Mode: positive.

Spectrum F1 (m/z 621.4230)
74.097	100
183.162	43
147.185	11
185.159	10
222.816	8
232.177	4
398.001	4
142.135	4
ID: No annotation. Eluted at 7.2 min.

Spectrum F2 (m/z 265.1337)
181.065	100	C13H9O+ (C4H8N2 lost)
86.061	19	C4H8NO+ (C13H9N lost)
114.092	5
205.122	3
238.123	3
219.139	3
131.916	2
215.913	2
163.214	2
ID: C17H17N2O+; most likely C17H16N2O as [M+H]+. No structure assigned. Confidence 0.84. Eluted at 7.7 min.
Structure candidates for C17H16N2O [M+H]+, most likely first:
- N-(2-cyanopropan-2-yl)-4-phenylbenzamide, CC(C)(C#N)NC(=O)c1ccc(-c2ccccc2)cc1 (18%)
- something else (82%)

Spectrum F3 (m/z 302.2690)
302.269	100	precursor
256.263	35	C16H34NO+ (CH2O2 lost)
73.029	30	C3H5O2+
88.076	20	C4H10NO+
230.248	16	C14H32NO+ (C3H4O2 lost)
149.941	8
212.238	6	C14H30N+ (C3H6O3 lost)
85.102	5	C6H13+
70.066	5	C4H8N+
205.179	5
ID: C17H36NO3+; most likely C17H35NO3 as [M+H]+. No structure assigned. Confidence 0.73. Eluted at 7.3 min.

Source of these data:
Source given for the study: environmental samples
MS platform: Q Exactive
Sample: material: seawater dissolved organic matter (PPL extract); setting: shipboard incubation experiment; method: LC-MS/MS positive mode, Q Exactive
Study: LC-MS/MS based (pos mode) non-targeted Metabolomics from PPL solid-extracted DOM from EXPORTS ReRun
